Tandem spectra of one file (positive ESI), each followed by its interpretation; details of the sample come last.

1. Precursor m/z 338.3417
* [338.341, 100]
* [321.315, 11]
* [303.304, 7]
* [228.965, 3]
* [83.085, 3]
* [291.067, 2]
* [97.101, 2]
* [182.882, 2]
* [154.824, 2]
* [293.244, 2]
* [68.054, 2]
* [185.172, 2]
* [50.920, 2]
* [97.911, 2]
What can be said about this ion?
Ion formula C22H44NO+; adduct and structure open. Confidence 0.97. Retention time: 27.0 min. Collision energy 23.
Assigned peaks: m/z 338.341 C22H44NO+ (precursor); m/z 321.315 C22H41O+; m/z 303.304 C22H39+; m/z 97.101 C7H13+; m/z 83.085 C6H11+

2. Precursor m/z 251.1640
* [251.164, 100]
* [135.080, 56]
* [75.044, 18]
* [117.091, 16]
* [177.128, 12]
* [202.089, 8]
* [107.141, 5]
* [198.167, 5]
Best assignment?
Ion formula C15H23O3+; adduct and structure open. Confidence 1.00. Retention time: 27.0 min. Collision energy 23.
Assigned peaks: m/z 251.164 C15H23O3+ (precursor); m/z 177.128 C12H17O+; m/z 135.080 C9H11O+; m/z 117.091 C6H13O2+; m/z 75.044 C3H7O2+

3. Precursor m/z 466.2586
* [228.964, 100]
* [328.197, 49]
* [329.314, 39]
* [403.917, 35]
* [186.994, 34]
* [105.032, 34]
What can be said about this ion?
No annotation. Retention time: 27.0 min. Collision energy 23.

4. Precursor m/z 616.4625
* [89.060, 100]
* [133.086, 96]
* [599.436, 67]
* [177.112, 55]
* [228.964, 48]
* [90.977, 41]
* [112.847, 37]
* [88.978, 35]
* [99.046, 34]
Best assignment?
Likely formula C30H62O11 ([M+NH4]+, ion C30H66NO11+). Confidence 0.95. Retention time: 27.0 min. Collision energy 23.
Chance of each structure for C30H62O11 [M+NH4]+: CCCCCCCCCCOCCOCCOCCOCCOCCOCCOCCOCCOCCOCCO, p=0.45; none of these, p=0.55
Assigned peaks: m/z 599.436 C30H63O11+; m/z 177.112 C8H17O4+; m/z 133.086 C6H13O3+; m/z 89.060 C4H9O2+

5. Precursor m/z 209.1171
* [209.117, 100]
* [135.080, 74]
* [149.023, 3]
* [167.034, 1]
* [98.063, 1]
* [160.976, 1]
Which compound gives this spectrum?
Ion formula C12H17O3+; adduct and structure open. Confidence 0.95. Retention time: 27.3 min. Collision energy 23.
Chance of each structure for C12H16O3 [M+H]+: ethyl 2-(4-methoxyphenyl)propanoate, CCOC(=O)C(C)c1ccc(OC)cc1, p=0.14; none of these, p=0.86
Assigned peaks: m/z 209.117 C12H17O3+ (precursor); m/z 135.080 C9H11O+

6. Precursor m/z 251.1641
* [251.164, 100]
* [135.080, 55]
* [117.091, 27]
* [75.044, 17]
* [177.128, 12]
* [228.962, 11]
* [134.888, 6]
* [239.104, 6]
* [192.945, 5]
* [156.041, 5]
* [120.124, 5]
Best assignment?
Ion formula C15H23O3+; adduct and structure open. Confidence 1.00. Retention time: 27.3 min. Collision energy 23.
Assigned peaks: m/z 251.164 C15H23O3+ (precursor); m/z 177.128 C12H17O+; m/z 135.080 C9H11O+; m/z 117.091 C6H13O2+; m/z 75.044 C3H7O2+

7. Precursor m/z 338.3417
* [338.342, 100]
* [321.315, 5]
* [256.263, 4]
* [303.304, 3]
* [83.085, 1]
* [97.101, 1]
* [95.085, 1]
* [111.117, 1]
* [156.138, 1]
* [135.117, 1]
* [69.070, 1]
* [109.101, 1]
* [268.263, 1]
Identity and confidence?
C22H43NO, [M+H]+: FA 22:1 amide or an isomer (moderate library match). Double-bond position and branching are not determined. Retention time: 27.3 min. Collision energy 23.
Assigned peaks: m/z 338.342 C22H44NO+ (precursor); m/z 321.315 C22H41O+; m/z 303.304 C22H39+; m/z 256.263 C16H34NO+; m/z 135.117 C10H15+; m/z 111.117 C8H15+; m/z 109.101 C8H13+; m/z 97.101 C7H13+; m/z 95.085 C7H11+; m/z 83.085 C6H11+; m/z 69.070 C5H9+

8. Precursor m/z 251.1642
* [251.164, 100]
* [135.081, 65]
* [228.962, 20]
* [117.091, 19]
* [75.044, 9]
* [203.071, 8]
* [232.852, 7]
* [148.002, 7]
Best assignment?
Ion formula C15H23O3+; adduct and structure open. Confidence 1.00. Retention time: 27.5 min. Collision energy 23.
Assigned peaks: m/z 251.164 C15H23O3+ (precursor); m/z 135.081 C9H11O+; m/z 117.091 C6H13O2+; m/z 75.044 C3H7O2+

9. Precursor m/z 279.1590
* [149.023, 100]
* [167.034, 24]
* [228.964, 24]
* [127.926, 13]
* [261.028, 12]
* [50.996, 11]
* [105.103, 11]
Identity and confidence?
Likely formula C16H22O4 ([M+H]+, ion C16H23O4+). Confidence 0.95. Retention time: 27.5 min. Collision energy 23.
Chance of each structure for C16H22O4 [M+H]+: Octyl hydrogen phthalate, CCCCCCCCOC(=O)c1ccccc1C(=O)O, p=0.30; Diisobutyl phthalate, CC(C)COC(=O)c1ccccc1C(=O)OCC(C)C, p=0.07; 2-Methyl butyl propyl phthalate, CCCOC(=O)c1ccccc1C(=O)OCC(C)CC, p=0.04; Dibutyl phthalate, CCCCOC(=O)c1ccccc1C(=O)OCCCC, p=0.04; MEHP, CCCCC(CC)COC(=O)c1ccccc1C(=O)O, p=0.04; none of these, p=0.51
Assigned peaks: m/z 167.034 C8H7O4+; m/z 149.023 C8H5O3+

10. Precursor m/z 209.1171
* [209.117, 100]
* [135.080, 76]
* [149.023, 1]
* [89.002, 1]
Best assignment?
Ion formula C12H17O3+; adduct and structure open. Confidence 0.98. Retention time: 27.6 min. Collision energy 23.
Assigned peaks: m/z 209.117 C12H17O3+ (precursor); m/z 135.080 C9H11O+

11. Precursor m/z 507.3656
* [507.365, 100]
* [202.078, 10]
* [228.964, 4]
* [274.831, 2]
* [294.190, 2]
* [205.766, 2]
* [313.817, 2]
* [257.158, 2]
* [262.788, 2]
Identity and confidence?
No confident match or formula. Retention time: 27.7 min. Collision energy 23.

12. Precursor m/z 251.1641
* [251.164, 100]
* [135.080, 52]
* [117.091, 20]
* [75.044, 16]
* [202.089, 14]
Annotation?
Ion formula C15H23O3+; adduct and structure open. Confidence 0.99. Retention time: 27.8 min. Collision energy 23.
Assigned peaks: m/z 251.164 C15H23O3+ (precursor); m/z 135.080 C9H11O+; m/z 117.091 C6H13O2+; m/z 75.044 C3H7O2+

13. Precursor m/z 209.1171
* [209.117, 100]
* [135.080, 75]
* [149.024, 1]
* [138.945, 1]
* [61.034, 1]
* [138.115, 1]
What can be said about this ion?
Ion formula C12H17O3+; adduct and structure open. Confidence 0.98. Retention time: 27.8 min. Collision energy 23.
Assigned peaks: m/z 209.117 C12H17O3+ (precursor); m/z 135.080 C9H11O+

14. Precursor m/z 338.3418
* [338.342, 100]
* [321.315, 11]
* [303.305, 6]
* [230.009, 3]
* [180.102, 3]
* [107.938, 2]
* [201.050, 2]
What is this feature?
Ion formula C22H44NO+; adduct and structure open. Confidence 0.98. Retention time: 27.9 min. Collision energy 23.
Assigned peaks: m/z 338.342 C22H44NO+ (precursor); m/z 321.315 C22H41O+; m/z 303.305 C22H39+

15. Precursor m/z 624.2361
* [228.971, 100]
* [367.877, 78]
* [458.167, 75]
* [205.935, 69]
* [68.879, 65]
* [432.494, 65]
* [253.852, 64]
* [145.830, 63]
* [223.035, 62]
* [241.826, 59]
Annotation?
Unassigned. Retention time: 27.9 min. Collision energy 23.

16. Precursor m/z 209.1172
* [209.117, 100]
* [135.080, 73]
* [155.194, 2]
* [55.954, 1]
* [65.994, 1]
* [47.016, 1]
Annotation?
Ion formula C12H17O3+; adduct and structure open. Confidence 0.98. Retention time: 28.0 min. Collision energy 23.
Assigned peaks: m/z 209.117 C12H17O3+ (precursor); m/z 135.080 C9H11O+

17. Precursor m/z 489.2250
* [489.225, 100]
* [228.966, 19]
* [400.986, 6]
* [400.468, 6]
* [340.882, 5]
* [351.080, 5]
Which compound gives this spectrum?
Unknown. Retention time: 28.1 min. Collision energy 23.

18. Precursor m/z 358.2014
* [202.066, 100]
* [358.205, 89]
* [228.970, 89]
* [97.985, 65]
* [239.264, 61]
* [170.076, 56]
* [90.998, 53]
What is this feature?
Unknown. Retention time: 28.1 min. Collision energy 23.

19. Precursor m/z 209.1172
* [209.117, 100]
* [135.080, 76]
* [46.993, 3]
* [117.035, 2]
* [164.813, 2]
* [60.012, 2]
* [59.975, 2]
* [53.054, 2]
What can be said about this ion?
Ion formula C12H17O3+; adduct and structure open. Confidence 0.94. Retention time: 28.2 min. Collision energy 23.
Assigned peaks: m/z 209.117 C12H17O3+ (precursor); m/z 135.080 C9H11O+

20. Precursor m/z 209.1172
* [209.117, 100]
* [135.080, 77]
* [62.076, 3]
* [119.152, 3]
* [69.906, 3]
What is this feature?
Ion formula C12H17O3+; adduct and structure open. Confidence 0.95. Retention time: 28.9 min. Collision energy 23.
Chance of each structure for C12H16O3 [M+H]+: ethyl 2-(4-methoxyphenyl)propanoate, CCOC(=O)C(C)c1ccc(OC)cc1, p=0.15; none of these, p=0.85
Assigned peaks: m/z 209.117 C12H17O3+ (precursor); m/z 135.080 C9H11O+

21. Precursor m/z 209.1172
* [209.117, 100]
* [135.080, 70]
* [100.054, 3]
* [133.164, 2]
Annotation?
Ion formula C12H17O3+; adduct and structure open. Confidence 0.98. Retention time: 29.1 min. Collision energy 23.
Assigned peaks: m/z 209.117 C12H17O3+ (precursor); m/z 135.080 C9H11O+

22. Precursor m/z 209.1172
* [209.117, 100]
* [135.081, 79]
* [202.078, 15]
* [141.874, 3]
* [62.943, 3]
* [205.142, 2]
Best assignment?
Ion formula C12H17O3+; adduct and structure open. Confidence 0.93. Retention time: 29.8 min. Collision energy 23.
Chance of each structure for C12H16O3 [M+H]+: ethyl 2-(4-methoxyphenyl)propanoate, CCOC(=O)C(C)c1ccc(OC)cc1, p=0.10; none of these, p=0.90
Assigned peaks: m/z 209.117 C12H17O3+ (precursor); m/z 135.081 C9H11O+

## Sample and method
Source: Homo sapiens
MS platform: Thermo Orbitrap Exploris 240
Sample: time: 48 hours post infection; material: cultured fibroblast cells; strain: HFF-hTERT fibroblasts; treatment: HCMV infection (TB40/E-GFP); chromatography: Reversed phase; Phenomenex Kinetex C18 (100 x 2.1mm,2.6um)
Data set: Measuring PC synthesis via Land Cycle in HCMV infected fibroblasts using labeled LPC(17:0).
